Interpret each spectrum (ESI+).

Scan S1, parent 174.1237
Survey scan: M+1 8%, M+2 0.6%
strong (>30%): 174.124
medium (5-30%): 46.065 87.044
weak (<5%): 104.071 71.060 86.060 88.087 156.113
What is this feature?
C7H16N3O2+; most likely C7H15N3O2 as [M+H]+. No structure assigned. Estimated probability 0.97. RT 1.4 min. Energy setting: 35.
Peak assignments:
  46.065 C2H8N+
  71.060 C3H7N2+
  86.060 C4H8NO+ (C3H8N2O lost)
  87.044 C4H7O2+ (C3H9N3 lost)
  88.087 C3H10N3+ (C4H6O2 lost)
  104.071 C4H10NO2+ (C3H6N2 lost)
  156.113 C7H14N3O+ (H2O lost)
  174.124 C7H16N3O2+ (precursor)
Possible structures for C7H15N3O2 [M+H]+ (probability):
  4-[[amino(dimethylamino)methylidene]amino]butanoic acid, CN(C)C(N)=NCCCC(=O)O, p=48%
  none of these, p=52%

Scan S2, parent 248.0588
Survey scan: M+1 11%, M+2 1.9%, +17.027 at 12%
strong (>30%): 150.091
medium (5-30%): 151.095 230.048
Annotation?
C9H14NO5S+; most likely C9H13NO5S as [M+H]+. No structure assigned. Class: Organic sulfuric acids and derivatives. Estimated probability 0.99. RT 1.5 min. Energy setting: 35.
Peak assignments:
  150.091 C9H12NO+ (H2O4S lost)
  230.048 C9H12NO4S+ (H2O lost)
Possible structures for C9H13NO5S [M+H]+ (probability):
  Phenylephrine 3-O-sulfate, CNCC(O)c1cccc(OS(=O)(=O)O)c1, p=15%
  none of these, p=85%

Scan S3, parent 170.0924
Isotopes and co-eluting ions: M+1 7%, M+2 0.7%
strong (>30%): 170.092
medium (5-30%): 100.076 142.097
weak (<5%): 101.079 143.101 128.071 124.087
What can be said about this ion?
C7H12N3O2+; most likely C7H11N3O2 as [M+H]+. No structure assigned. Estimated probability 0.99. RT 1.5 min. Energy setting: 35.
Peak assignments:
  100.076 C5H10NO+ (C2H2N2O lost)
  124.087 C6H10N3+ (CH2O2 lost)
  128.071 C6H10NO2+ (CH2N2 lost)
  142.097 C6H12N3O+ (CO lost)
  170.092 C7H12N3O2+ (precursor)

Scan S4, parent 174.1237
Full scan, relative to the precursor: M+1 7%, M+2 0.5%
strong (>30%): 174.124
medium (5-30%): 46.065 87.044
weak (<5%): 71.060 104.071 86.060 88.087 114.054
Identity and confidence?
C7H16N3O2+; most likely C7H15N3O2 as [M+H]+. No structure assigned. Estimated probability 0.97. RT 1.5 min. Energy setting: 35.
Peak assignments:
  46.065 C2H8N+
  71.060 C3H7N2+
  86.060 C4H8NO+ (C3H8N2O lost)
  87.044 C4H7O2+ (C3H9N3 lost)
  88.087 C3H10N3+ (C4H6O2 lost)
  104.071 C4H10NO2+ (C3H6N2 lost)
  114.054 C5H8NO2+ (C2H8N2 lost)
  174.124 C7H16N3O2+ (precursor)
Possible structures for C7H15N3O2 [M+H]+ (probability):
  4-[[amino(dimethylamino)methylidene]amino]butanoic acid, CN(C)C(N)=NCCCC(=O)O, p=48%
  none of these, p=52%

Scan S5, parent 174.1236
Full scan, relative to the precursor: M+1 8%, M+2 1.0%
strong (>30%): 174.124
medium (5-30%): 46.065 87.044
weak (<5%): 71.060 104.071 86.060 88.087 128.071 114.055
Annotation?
C7H16N3O2+; most likely C7H15N3O2 as [M+H]+. No structure assigned. Estimated probability 0.97. RT 1.5 min. Energy setting: 35.
Peak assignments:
  46.065 C2H8N+
  71.060 C3H7N2+
  86.060 C4H8NO+ (C3H8N2O lost)
  87.044 C4H7O2+ (C3H9N3 lost)
  88.087 C3H10N3+ (C4H6O2 lost)
  104.071 C4H10NO2+ (C3H6N2 lost)
  114.055 C5H8NO2+ (C2H8N2 lost)
  128.071 C6H10NO2+ (CH6N2 lost)
  174.124 C7H16N3O2+ (precursor)
Possible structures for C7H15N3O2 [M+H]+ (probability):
  4-[[amino(dimethylamino)methylidene]amino]butanoic acid, CN(C)C(N)=NCCCC(=O)O, p=48%
  none of these, p=52%

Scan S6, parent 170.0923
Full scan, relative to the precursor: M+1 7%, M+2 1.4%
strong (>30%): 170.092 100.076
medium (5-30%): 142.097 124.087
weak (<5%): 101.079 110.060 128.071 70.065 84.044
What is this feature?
C7H12N3O2+; most likely C7H11N3O2 as [M+H]+. No structure assigned. Estimated probability 0.93. RT 1.5 min. Energy setting: 35.
Peak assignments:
  70.065 C4H8N+
  84.044 C4H6NO+ (C3H6N2O lost)
  100.076 C5H10NO+ (C2H2N2O lost)
  110.060 C6H8NO+ (CH4N2O lost)
  124.087 C6H10N3+ (CH2O2 lost)
  128.071 C6H10NO2+ (CH2N2 lost)
  142.097 C6H12N3O+ (CO lost)
  170.092 C7H12N3O2+ (precursor)

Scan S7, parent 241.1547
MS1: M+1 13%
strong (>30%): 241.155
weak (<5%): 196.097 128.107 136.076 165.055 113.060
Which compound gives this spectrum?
The ion is C12H21N2O3+. Estimated probability 0.94. RT 1.5 min. Energy setting: 35.
Peak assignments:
  113.060 C6H9O2+
  128.107 C7H14NO+
  136.076 C8H10NO+
  196.097 C10H14NO3+ (C2H7N lost)
  241.155 C12H21N2O3+ (precursor)

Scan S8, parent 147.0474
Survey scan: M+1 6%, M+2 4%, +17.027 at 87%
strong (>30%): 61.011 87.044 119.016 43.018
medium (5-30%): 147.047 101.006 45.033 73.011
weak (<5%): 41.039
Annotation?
Best ion formula, uncertain: C6H11O2S+. Estimated probability 0.90. RT 1.5 min. Energy setting: 35.
Peak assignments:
  41.039 C3H5+
  43.018 C2H3O+
  45.033 C2H5O+
  61.011 C2H5S+ (C4H6O2 lost)
  73.011 C3H5S+ (C3H6O2 lost)
  87.044 C4H7O2+ (C2H4S lost)
  101.006 C4H5OS+ (C2H6O lost)
  119.016 C4H7O2S+ (C2H4 lost)
  147.047 C6H11O2S+ (precursor)

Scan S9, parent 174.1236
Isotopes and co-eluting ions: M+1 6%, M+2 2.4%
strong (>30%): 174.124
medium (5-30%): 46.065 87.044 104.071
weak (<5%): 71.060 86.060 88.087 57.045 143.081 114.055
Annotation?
C7H16N3O2+; most likely C7H15N3O2 as [M+H]+. No structure assigned. Class: Carboxylic acids and derivatives. Estimated probability 0.90. RT 1.5 min. Energy setting: 35.
Peak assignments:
  46.065 C2H8N+
  57.045 C2H5N2+
  71.060 C3H7N2+
  86.060 C4H8NO+ (C3H8N2O lost)
  87.044 C4H7O2+ (C3H9N3 lost)
  88.087 C3H10N3+ (C4H6O2 lost)
  104.071 C4H10NO2+ (C3H6N2 lost)
  114.055 C5H8NO2+ (C2H8N2 lost)
  143.081 C6H11N2O2+ (CH5N lost)
  174.124 C7H16N3O2+ (precursor)
Possible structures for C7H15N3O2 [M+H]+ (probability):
  CN=C(NC)NCCCC(=O)O (in silico), p=21%
  none of these, p=79%

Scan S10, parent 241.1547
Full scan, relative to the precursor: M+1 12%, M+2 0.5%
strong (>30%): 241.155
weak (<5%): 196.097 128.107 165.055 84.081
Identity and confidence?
The ion is C12H21N2O3+. Estimated probability 0.97. RT 1.5 min. Energy setting: 35.
Peak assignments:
  84.081 C5H10N+
  128.107 C7H14NO+
  196.097 C10H14NO3+ (C2H7N lost)
  241.155 C12H21N2O3+ (precursor)

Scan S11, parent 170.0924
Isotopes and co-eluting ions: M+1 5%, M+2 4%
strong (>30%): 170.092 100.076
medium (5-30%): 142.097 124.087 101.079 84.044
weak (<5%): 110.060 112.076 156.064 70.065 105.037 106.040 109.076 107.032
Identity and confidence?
C7H12N3O2+; most likely C7H11N3O2 as [M+H]+. No structure assigned. Estimated probability 0.91. RT 1.5 min. Energy setting: 35.
Peak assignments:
  70.065 C4H8N+
  84.044 C4H6NO+ (C3H6N2O lost)
  100.076 C5H10NO+ (C2H2N2O lost)
  106.040 C5H4N3+ (C2H8O2 lost)
  109.076 C6H9N2+ (CH3NO2 lost)
  110.060 C6H8NO+ (CH4N2O lost)
  112.076 C6H10NO+ (CH2N2O lost)
  124.087 C6H10N3+ (CH2O2 lost)
  142.097 C6H12N3O+ (CO lost)
  170.092 C7H12N3O2+ (precursor)

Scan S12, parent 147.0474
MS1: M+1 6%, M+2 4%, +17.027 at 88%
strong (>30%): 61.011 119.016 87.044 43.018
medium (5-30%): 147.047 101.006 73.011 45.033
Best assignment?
Best ion formula, uncertain: C6H11O2S+. Estimated probability 0.90. RT 1.5 min. Energy setting: 35.
Peak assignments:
  43.018 C2H3O+
  45.033 C2H5O+
  61.011 C2H5S+ (C4H6O2 lost)
  73.011 C3H5S+ (C3H6O2 lost)
  87.044 C4H7O2+ (C2H4S lost)
  101.006 C4H5OS+ (C2H6O lost)
  119.016 C4H7O2S+ (C2H4 lost)
  147.047 C6H11O2S+ (precursor)

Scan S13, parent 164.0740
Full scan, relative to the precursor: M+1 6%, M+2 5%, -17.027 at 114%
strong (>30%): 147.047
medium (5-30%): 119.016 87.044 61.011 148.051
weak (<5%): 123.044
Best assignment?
The ion is C6H14NO2S+. Class: Carboxylic acids and derivatives. Estimated probability 1.00. RT 1.5 min. Energy setting: 35.
Peak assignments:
  61.011 C2H5S+
  87.044 C4H7O2+ (C2H7NS lost)
  119.016 C4H7O2S+ (C2H7N lost)
  147.047 C6H11O2S+ (NH3 lost)

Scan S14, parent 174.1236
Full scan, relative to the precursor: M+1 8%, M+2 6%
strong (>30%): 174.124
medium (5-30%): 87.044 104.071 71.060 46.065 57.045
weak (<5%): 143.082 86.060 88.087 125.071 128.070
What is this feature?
C7H16N3O2+; most likely C7H15N3O2 as [M+H]+. No structure assigned. Class: Carboxylic acids and derivatives. Estimated probability 0.98. RT 1.5 min. Energy setting: 35.
Peak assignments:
  46.065 C2H8N+
  57.045 C2H5N2+
  71.060 C3H7N2+
  86.060 C4H8NO+ (C3H8N2O lost)
  87.044 C4H7O2+ (C3H9N3 lost)
  88.087 C3H10N3+ (C4H6O2 lost)
  104.071 C4H10NO2+ (C3H6N2 lost)
  125.071 C6H9N2O+ (CH7NO lost)
  128.070 C6H10NO2+ (CH6N2 lost)
  143.082 C6H11N2O2+ (CH5N lost)
  174.124 C7H16N3O2+ (precursor)
Possible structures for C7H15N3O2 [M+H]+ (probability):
  CN=C(NC)NCCCC(=O)O (in silico), p=21%
  none of these, p=79%

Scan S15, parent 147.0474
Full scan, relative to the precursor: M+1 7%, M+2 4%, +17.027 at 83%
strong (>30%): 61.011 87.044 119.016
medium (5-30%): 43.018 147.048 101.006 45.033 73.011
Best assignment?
Best ion formula, uncertain: C6H11O2S+. Estimated probability 0.90. RT 1.5 min. Energy setting: 35.
Peak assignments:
  43.018 C2H3O+
  45.033 C2H5O+
  61.011 C2H5S+ (C4H6O2 lost)
  73.011 C3H5S+ (C3H6O2 lost)
  87.044 C4H7O2+ (C2H4S lost)
  101.006 C4H5OS+ (C2H6O lost)
  119.016 C4H7O2S+ (C2H4 lost)
  147.048 C6H11O2S+ (precursor)

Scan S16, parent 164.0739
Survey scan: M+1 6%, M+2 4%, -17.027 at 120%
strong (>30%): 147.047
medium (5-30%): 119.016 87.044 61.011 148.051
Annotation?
The ion is C6H14NO2S+. Estimated probability 1.00. RT 1.5 min. Energy setting: 35.
Peak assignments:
  61.011 C2H5S+
  87.044 C4H7O2+ (C2H7NS lost)
  119.016 C4H7O2S+ (C2H7N lost)
  147.047 C6H11O2S+ (NH3 lost)

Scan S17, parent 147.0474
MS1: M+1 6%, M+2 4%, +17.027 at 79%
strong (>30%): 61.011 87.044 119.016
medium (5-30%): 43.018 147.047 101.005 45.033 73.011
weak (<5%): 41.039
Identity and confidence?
Best ion formula, uncertain: C6H11O2S+. Estimated probability 0.90. RT 1.5 min. Energy setting: 35.
Peak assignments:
  41.039 C3H5+
  43.018 C2H3O+
  45.033 C2H5O+
  61.011 C2H5S+ (C4H6O2 lost)
  73.011 C3H5S+ (C3H6O2 lost)
  87.044 C4H7O2+ (C2H4S lost)
  101.005 C4H5OS+ (C2H6O lost)
  119.016 C4H7O2S+ (C2H4 lost)
  147.047 C6H11O2S+ (precursor)

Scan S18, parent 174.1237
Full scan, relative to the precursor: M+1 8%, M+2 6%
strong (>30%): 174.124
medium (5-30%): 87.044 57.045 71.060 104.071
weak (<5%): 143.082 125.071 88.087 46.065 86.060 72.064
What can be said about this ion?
C7H16N3O2+; most likely C7H15N3O2 as [M+H]+. No structure assigned. Class: Carboxylic acids and derivatives. Estimated probability 0.99. RT 1.5 min. Energy setting: 35.
Peak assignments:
  46.065 C2H8N+
  57.045 C2H5N2+
  71.060 C3H7N2+
  86.060 C4H8NO+ (C3H8N2O lost)
  87.044 C4H7O2+ (C3H9N3 lost)
  88.087 C3H10N3+ (C4H6O2 lost)
  104.071 C4H10NO2+ (C3H6N2 lost)
  125.071 C6H9N2O+ (CH7NO lost)
  143.082 C6H11N2O2+ (CH5N lost)
  174.124 C7H16N3O2+ (precursor)
Possible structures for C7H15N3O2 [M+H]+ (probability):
  CN=C(NC)NCCCC(=O)O (in silico), p=21%
  none of these, p=79%

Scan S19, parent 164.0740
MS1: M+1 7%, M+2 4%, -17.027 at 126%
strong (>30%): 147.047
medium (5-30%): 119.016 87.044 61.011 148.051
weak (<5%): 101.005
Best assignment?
The ion is C6H14NO2S+. Class: Carboxylic acids and derivatives. Estimated probability 1.00. RT 1.5 min. Energy setting: 35.
Peak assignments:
  61.011 C2H5S+
  87.044 C4H7O2+ (C2H7NS lost)
  101.005 C4H5OS+ (C2H9NO lost)
  119.016 C4H7O2S+ (C2H7N lost)
  147.047 C6H11O2S+ (NH3 lost)

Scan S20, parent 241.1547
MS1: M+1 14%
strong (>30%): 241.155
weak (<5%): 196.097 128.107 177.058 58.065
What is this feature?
The ion is C12H21N2O3+. Estimated probability 0.97. RT 1.5 min. Energy setting: 35.
Peak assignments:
  58.065 C3H8N+
  128.107 C7H14NO+
  196.097 C10H14NO3+ (C2H7N lost)
  241.155 C12H21N2O3+ (precursor)

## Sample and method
Acquired on: Thermo Orbitrap Exploris 480
Run type: pooled QC
Run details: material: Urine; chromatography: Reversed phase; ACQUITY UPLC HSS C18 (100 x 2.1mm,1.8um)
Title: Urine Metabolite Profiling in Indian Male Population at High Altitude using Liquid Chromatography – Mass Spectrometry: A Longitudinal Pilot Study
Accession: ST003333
